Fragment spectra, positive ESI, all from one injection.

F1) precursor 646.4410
mz=646.4478 int=147 C34H65NO8P+ (precursor), mz=505.4238 int=1000 C32H57O4+, mz=211.2050 int=43 C14H27O+, mz=184.0728 int=203 C5H15NO4P+, mz=147.1160 int=35, mz=133.1013 int=67 C10H13+, mz=123.1166 int=94, mz=121.1012 int=45 C9H13+, mz=119.0853 int=84 C9H11+, mz=111.1169 int=47 C8H15+, mz=109.1011 int=220 C8H13+, mz=107.0853 int=32, mz=97.1011 int=115 C7H13+, mz=95.0855 int=278 C7H11+, mz=85.1013 int=44 C6H13+, mz=83.0857 int=106 C6H11+, mz=81.0702 int=243 C6H9+, mz=71.0859 int=145 C5H11+, mz=69.0702 int=108 C5H9+, mz=67.9023 int=30, mz=67.0545 int=102 C5H7+, mz=57.0704 int=151 C4H9+
Assignment: Composition C34H65NO8P+; not identified further. Likely class: Glycerophospholipids. Estimated probability 0.99. RT = 22.6 min

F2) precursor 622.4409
mz=481.4238 int=1000 C30H57O4+, mz=336.2380 int=50, mz=335.2423 int=40, mz=240.2313 int=36, mz=184.0727 int=51 C5H15NO4P+, mz=145.0601 int=44, mz=137.1318 int=62 C10H17+, mz=123.1164 int=172, mz=111.1167 int=108 C8H15+, mz=109.1011 int=233 C8H13+, mz=97.1012 int=238 C7H13+, mz=95.0856 int=216 C7H11+, mz=85.1014 int=75 C6H13+, mz=83.0857 int=200 C6H11+, mz=81.0701 int=161 C6H9+, mz=71.0859 int=122 C5H11+, mz=69.0703 int=89 C5H9+, mz=67.0546 int=50 C5H7+, mz=57.0704 int=127 C4H9+, mz=55.0548 int=32
Assignment: Composition C32H65NO8P+; not identified further. Likely class: Glycerophospholipids. Estimated probability 1.00. RT = 22.6 min

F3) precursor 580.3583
mz=439.3397 int=1000 C26H47O5+, mz=352.1499 int=47 C14H27NO7P+, mz=229.1427 int=39, mz=211.2054 int=130 C14H27O+, mz=184.0728 int=182 C5H15NO4P+, mz=180.1379 int=61 C11H18NO+, mz=173.1164 int=215 C9H17O3+, mz=155.1064 int=127 C9H15O2+, mz=145.0600 int=57, mz=123.1165 int=58, mz=119.0855 int=37, mz=111.1166 int=57 C8H15+, mz=109.1011 int=493 C8H13+, mz=97.1010 int=107 C7H13+, mz=95.0855 int=186 C7H11+, mz=83.0858 int=127 C6H11+, mz=81.0702 int=140 C6H9+, mz=76.0395 int=129 C2H6NO2+, mz=71.0857 int=85 C5H11+, mz=69.0701 int=42 C5H9+, mz=67.0546 int=163 C5H7+, mz=57.0705 int=134 C4H9+
Assignment: Composition C28H55NO9P+; not identified further. Likely class: Glycerophospholipids. Estimated probability 1.00. RT = 22.6 min

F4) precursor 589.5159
mz=589.5218 int=301 C38H69O4+ (precursor), mz=180.1375 int=170, mz=163.1476 int=146 C12H19+, mz=149.1324 int=204 C11H17+, mz=137.1317 int=219 C10H17+, mz=135.1162 int=452 C10H15+, mz=123.1169 int=362, mz=121.1009 int=540 C9H13+, mz=111.1166 int=252 C8H15+, mz=109.1010 int=706 C8H13+, mz=107.0854 int=179 C8H11+, mz=97.1012 int=706 C7H13+, mz=95.0856 int=968 C7H11+, mz=93.0702 int=228 C7H9+, mz=83.0857 int=827 C6H11+, mz=81.0701 int=919 C6H9+, mz=79.0546 int=129 C6H7+, mz=71.0858 int=196 C5H11+, mz=69.0702 int=1000 C5H9+, mz=67.0546 int=555 C5H7+, mz=57.0704 int=336 C4H9+, mz=55.0547 int=339 C4H7+
Assignment: Composition C38H69O4+; not identified further. Likely class: Glycerolipids. Estimated probability 0.99. RT = 22.6 min

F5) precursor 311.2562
mz=311.2567 int=1000 C19H35O3+ (precursor), mz=163.1478 int=45 C12H19+, mz=149.1314 int=56 C11H17+, mz=135.1163 int=310 C10H15+, mz=123.1166 int=111, mz=121.1008 int=313 C9H13+, mz=111.1170 int=38 C8H15+, mz=109.1011 int=183 C8H13+, mz=107.0855 int=107 C8H11+, mz=97.1012 int=374 C7H13+, mz=95.0856 int=461 C7H11+, mz=93.0700 int=132 C7H9+, mz=85.1013 int=38 C6H13+, mz=83.0857 int=392 C6H11+, mz=81.0700 int=375 C6H9+, mz=79.0545 int=38 C6H7+, mz=71.0859 int=124 C5H11+, mz=69.0702 int=396 C5H9+, mz=67.0546 int=219 C5H7+, mz=57.0704 int=146 C4H9+, mz=57.0340 int=194 C3H5O+, mz=55.0547 int=132 C4H7+
Assignment: Composition C19H35O3+; not identified further. Likely class: Glycerolipids. Possibly formed in the source. Estimated probability 1.00. RT = 22.6 min

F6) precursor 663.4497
mz=551.3264 int=264 C34H48O4P+, mz=522.4591 int=43, mz=495.2640 int=1000 C30H40O4P+, mz=439.2015 int=264 C26H32O4P+, mz=383.1397 int=35 C22H24O4P+
Assignment: C42H63O4P, seen as [M+H]+. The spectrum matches Tris(2,4-di-tert-butylphenyl)phosphate, CC(C)(C)c1ccc(OP(=O)(Oc2ccc(C(C)(C)C)cc2C(C)(C)C)Oc2ccc(C(C)(C)C)cc2C(C)(C)C)c(C(C)(C)C)c1 (MSI level 2). Class: Organic phosphoric acids and derivatives. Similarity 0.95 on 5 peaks. RT = 22.6 min

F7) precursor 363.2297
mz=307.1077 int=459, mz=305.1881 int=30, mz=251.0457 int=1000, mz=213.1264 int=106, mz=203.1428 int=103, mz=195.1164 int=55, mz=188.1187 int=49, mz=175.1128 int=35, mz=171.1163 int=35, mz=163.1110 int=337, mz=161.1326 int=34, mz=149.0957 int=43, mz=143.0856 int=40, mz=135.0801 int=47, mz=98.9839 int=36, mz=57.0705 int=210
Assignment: Not annotated. RT = 22.6 min

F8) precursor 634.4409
mz=493.4258 int=1000 C31H57O4+, mz=211.2047 int=98 C14H27O+, mz=209.1887 int=76 C14H25O+, mz=191.1785 int=44 C14H23+, mz=184.0725 int=159 C5H15NO4P+, mz=156.0763 int=71, mz=137.1319 int=49 C10H17+, mz=135.1163 int=109 C10H15+, mz=123.1165 int=121, mz=121.1008 int=144 C9H13+, mz=111.1166 int=77 C8H15+, mz=110.0711 int=74, mz=109.1010 int=241 C8H13+, mz=97.1012 int=148 C7H13+, mz=95.0856 int=244 C7H11+, mz=85.1014 int=74 C6H13+, mz=83.0857 int=170 C6H11+, mz=81.0701 int=160 C6H9+, mz=71.0859 int=124 C5H11+, mz=69.0702 int=132 C5H9+, mz=67.0546 int=81 C5H7+, mz=57.0704 int=127 C4H9+
Assignment: Composition C33H65NO8P+; not identified further. Likely class: Glycerophospholipids. Estimated probability 0.99. RT = 22.6 min

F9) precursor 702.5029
mz=561.4857 int=970 C36H65O4+, mz=508.4352 int=142 C31H58NO4+, mz=325.2716 int=35, mz=280.2618 int=44, mz=251.2359 int=98 C17H31O+, mz=237.2205 int=129 C16H29O+, mz=184.0726 int=1000 C5H15NO4P+, mz=149.1318 int=89 C11H17+, mz=137.1317 int=93 C10H17+, mz=135.1164 int=119 C10H15+, mz=123.1164 int=88, mz=121.1007 int=153 C9H13+, mz=111.1165 int=83 C8H15+, mz=109.1009 int=148 C8H13+, mz=97.1012 int=150 C7H13+, mz=95.0855 int=221 C7H11+, mz=83.0857 int=229 C6H11+, mz=81.0702 int=231 C6H9+, mz=69.0702 int=198 C5H9+, mz=67.0545 int=104 C5H7+, mz=57.0703 int=38, mz=55.0546 int=45 C4H7+
Assignment: Composition C38H73NO8P+; not identified further. Likely class: Glycerophospholipids. Estimated probability 1.00. RT = 22.6 min

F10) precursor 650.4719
mz=509.4552 int=713 C32H61O4+, mz=495.4013 int=211, mz=225.2203 int=77 C15H29O+, mz=184.0725 int=1000 C5H15NO4P+, mz=145.0601 int=164, mz=137.1321 int=40 C10H17+, mz=123.1166 int=113, mz=111.1166 int=88 C8H15+, mz=109.1011 int=227 C8H13+, mz=97.1013 int=195 C7H13+, mz=95.0856 int=237 C7H11+, mz=85.1013 int=108 C6H13+, mz=83.0859 int=133 C6H11+, mz=81.0702 int=122 C6H9+, mz=71.0859 int=122 C5H11+, mz=69.0701 int=93 C5H9+, mz=67.0545 int=70 C5H7+, mz=58.0658 int=83 C3H8N+, mz=57.0704 int=150 C4H9+
Assignment: Composition C34H69NO8P+; not identified further. Likely class: Glycerophospholipids. Estimated probability 1.00. RT = 22.7 min

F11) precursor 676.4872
mz=535.4698 int=479 C34H63O4+, mz=521.4172 int=87 C32H57O5+, mz=237.2203 int=37, mz=184.0726 int=1000 C5H15NO4P+, mz=137.1319 int=39, mz=135.1163 int=34, mz=123.1165 int=66, mz=121.1009 int=33, mz=111.1166 int=53 C8H15+, mz=109.1010 int=104 C8H13+, mz=97.1012 int=75 C7H13+, mz=95.0856 int=143 C7H11+, mz=86.0966 int=38, mz=83.0857 int=89 C6H11+, mz=81.0701 int=125 C6H9+, mz=71.0859 int=41 C5H11+, mz=69.0702 int=69 C5H9+, mz=67.0546 int=52 C5H7+, mz=58.0655 int=38, mz=57.0704 int=56 C4H9+
Assignment: Composition C36H71NO8P+; not identified further. Likely class: Glycerophospholipids. Estimated probability 1.00. RT = 22.7 min

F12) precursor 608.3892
mz=496.2672 int=130 C22H43NO9P+, mz=467.3706 int=1000 C28H51O5+, mz=440.2064 int=42, mz=352.1510 int=49 C14H27NO7P+, mz=313.2726 int=64 C19H37O3+, mz=239.2359 int=105 C16H31O+, mz=229.1424 int=59 C12H21O4+, mz=198.1481 int=59 C11H20NO2+, mz=184.0726 int=156 C5H15NO4P+, mz=180.1375 int=62 C11H18NO+, mz=173.1166 int=233 C9H17O3+, mz=155.1059 int=126 C9H15O2+, mz=123.1165 int=54, mz=109.1011 int=458 C8H13+, mz=97.1012 int=57 C7H13+, mz=95.0856 int=137 C7H11+, mz=85.1014 int=79 C6H13+, mz=83.0857 int=99 C6H11+, mz=81.0701 int=77 C6H9+, mz=71.0859 int=97 C5H11+, mz=67.0547 int=140 C5H7+, mz=57.0704 int=100 C4H9+
Assignment: Composition C30H59NO9P+; not identified further. Estimated probability 0.99. RT = 22.7 min

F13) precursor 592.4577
mz=574.4470 int=50 C32H64NO5S+, mz=556.4370 int=119 C32H62NO4S+, mz=451.3396 int=38, mz=352.2499 int=418 C17H38NO4S+, mz=334.2393 int=1000 C17H36NO3S+, mz=124.0059 int=224 C2H6NO3S+, mz=123.1164 int=32, mz=109.1010 int=66 C8H13+, mz=95.0855 int=49 C7H11+, mz=81.0699 int=32, mz=69.0702 int=30
Assignment: Ion C32H66NO6S+, likely [M+H]+ of C32H65NO6S; structure open. Likely class: Fatty Acyls. Estimated probability 0.96. RT = 22.7 min.
Ranked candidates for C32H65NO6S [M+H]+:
- CC(C)CCCCCCCCCCCC(O)C(CS(=O)(=O)O)NC(=O)C(O)CCCCCCCCCCC(C)C (0.23)
- CCCCCCCCCCCCCCC(O)C(CS(=O)(=O)O)NC(=O)C(O)CCCCCCCCCCCCC (0.03)
- none of these (0.74)

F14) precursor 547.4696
mz=547.4688 int=325 C35H63O4+ (precursor), mz=237.2201 int=188 C16H29O+, mz=219.2095 int=125 C16H27+, mz=149.1320 int=247 C11H17+, mz=137.1320 int=208 C10H17+, mz=135.1163 int=638 C10H15+, mz=123.1165 int=342, mz=121.1008 int=703 C9H13+, mz=111.1166 int=222 C8H15+, mz=109.1011 int=481 C8H13+, mz=107.0852 int=204 C8H11+, mz=97.1012 int=587 C7H13+, mz=95.0856 int=882 C7H11+, mz=93.0699 int=290 C7H9+, mz=83.0857 int=764 C6H11+, mz=81.0701 int=1000 C6H9+, mz=79.0544 int=152 C6H7+, mz=71.0858 int=147 C5H11+, mz=69.0703 int=796 C5H9+, mz=67.0547 int=656 C5H7+, mz=57.0704 int=231 C4H9+, mz=55.0548 int=269 C4H7+
Assignment: Ion C35H63O4+, likely [M+H-H2O]+ of C35H64O5; structure open. Estimated probability 0.95. RT = 22.7 min

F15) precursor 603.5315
mz=603.5348 int=199 C39H71O4+ (precursor), mz=335.2425 int=95, mz=334.2389 int=91, mz=265.2514 int=160 C18H33O+, mz=149.1319 int=182 C11H17+, mz=135.1163 int=371 C10H15+, mz=123.1166 int=197, mz=121.1009 int=379 C9H13+, mz=111.1167 int=185 C8H15+, mz=109.1010 int=543 C8H13+, mz=107.0855 int=140 C8H11+, mz=97.1012 int=600 C7H13+, mz=95.0856 int=1000 C7H11+, mz=93.0700 int=166 C7H9+, mz=85.1014 int=118 C6H13+, mz=83.0857 int=729 C6H11+, mz=81.0701 int=699 C6H9+, mz=71.0859 int=141 C5H11+, mz=69.0703 int=654 C5H9+, mz=67.0546 int=436 C5H7+, mz=57.0705 int=212 C4H9+, mz=55.0548 int=250 C4H7+
Assignment: Composition C39H71O4+; not identified further. Estimated probability 1.00. RT = 22.7 min

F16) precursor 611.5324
mz=369.3095 int=111 C21H41N2O3+, mz=357.3094 int=39 C20H41N2O3+, mz=352.2829 int=106 C21H38NO3+, mz=351.2989 int=215 C21H39N2O2+, mz=333.2885 int=97 C21H37N2O+, mz=237.2205 int=45 C16H29O+, mz=133.0966 int=33 C5H13N2O2+, mz=116.0704 int=65 C5H10NO2+, mz=115.0864 int=1000 C5H11N2O+, mz=70.0655 int=274 C4H8N+
Assignment: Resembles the [M+H]+ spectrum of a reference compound (CCCCCCCCCCCCCCC(=O)OC(CCCCCCC)CCCCCCC(=O)NC(CCCN)C(=O)O, m/z 597.5201); the precursor differs by +CH2. 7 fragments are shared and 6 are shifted. So [M+H]+ of C36H70N2O5. Probably one more CH2 (methylated form or homolog); the site is not known. The link is tentative. RT = 22.7 min

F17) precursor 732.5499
mz=577.5164 int=486 C37H69O4+, mz=237.2199 int=49 C16H29O+, mz=184.0726 int=1000 C5H15NO4P+, mz=137.1318 int=31, mz=135.1165 int=43 C10H15+, mz=123.1165 int=55, mz=121.1008 int=55 C9H13+, mz=111.1167 int=43 C8H15+, mz=109.1010 int=88 C8H13+, mz=97.1011 int=91 C7H13+, mz=95.0856 int=113 C7H11+, mz=86.0966 int=53 C5H12N+, mz=85.1014 int=45 C6H13+, mz=83.0857 int=89 C6H11+, mz=81.0701 int=95 C6H9+, mz=71.0859 int=90 C5H11+, mz=69.0703 int=77 C5H9+, mz=67.0546 int=52 C5H7+, mz=58.0657 int=148 C3H8N+, mz=57.0704 int=91 C4H9+
Assignment: PC 32:1, C40H78NO8P, [M+H]+; phosphatidylcholine by its class-specific fragments. RT = 22.7 min

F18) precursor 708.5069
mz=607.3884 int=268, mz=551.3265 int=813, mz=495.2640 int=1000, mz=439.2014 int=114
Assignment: Not annotated. RT = 22.7 min

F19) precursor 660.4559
mz=519.4387 int=1000 C33H59O4+, mz=297.2409 int=60 C18H33O3+, mz=266.2462 int=59 C17H32NO+, mz=223.2047 int=187 C15H27O+, mz=209.1891 int=32, mz=205.1945 int=79 C15H25+, mz=149.1317 int=80 C11H17+, mz=135.1162 int=178 C10H15+, mz=123.1165 int=138, mz=121.1009 int=182 C9H13+, mz=111.1166 int=87 C8H15+, mz=109.1010 int=156 C8H13+, mz=107.0853 int=52 C8H11+, mz=97.1011 int=133 C7H13+, mz=95.0855 int=154 C7H11+, mz=93.0699 int=48 C7H9+, mz=83.0857 int=155 C6H11+, mz=81.0701 int=170 C6H9+, mz=69.0702 int=140 C5H9+, mz=67.0546 int=118 C5H7+, mz=57.0704 int=37, mz=55.0547 int=47 C4H7+
Assignment: [M+H]+ of PE 30:2, C35H66NO8P (rule-based lipid annotation). RT = 22.7 min

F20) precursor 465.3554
mz=465.3550 int=175 C28H49O5+ (precursor), mz=173.1164 int=171 C9H17O3+, mz=155.1059 int=116 C9H15O2+, mz=149.1322 int=59 C11H17+, mz=137.0953 int=54 C9H13O+, mz=135.1162 int=126 C10H15+, mz=123.1164 int=79, mz=121.1008 int=134 C9H13+, mz=119.0847 int=70 C9H11+, mz=111.1166 int=61 C8H15+, mz=111.0804 int=48 C7H11O+, mz=109.1010 int=1000 C8H13+, mz=107.0853 int=50 C8H11+, mz=97.1011 int=130 C7H13+, mz=95.0855 int=239 C7H11+, mz=93.0700 int=68 C7H9+, mz=83.0857 int=193 C6H11+, mz=81.0701 int=271 C6H9+, mz=69.0703 int=168 C5H9+, mz=67.0547 int=514 C5H7+, mz=57.0704 int=54 C4H9+, mz=55.0547 int=72 C4H7+
Assignment: Composition C28H49O5+; not identified further. Possibly formed in the source. Estimated probability 0.94. RT = 22.7 min

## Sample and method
Species: Rhodococcus fascians
Mass spectrometer: Q Exactive Plus
Preparation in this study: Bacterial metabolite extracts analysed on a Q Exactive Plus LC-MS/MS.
Material: bacterial metabolite extract
Setting: Wadden Sea isolate
Data set: microbeMASST submission MPI Bremen
Accession: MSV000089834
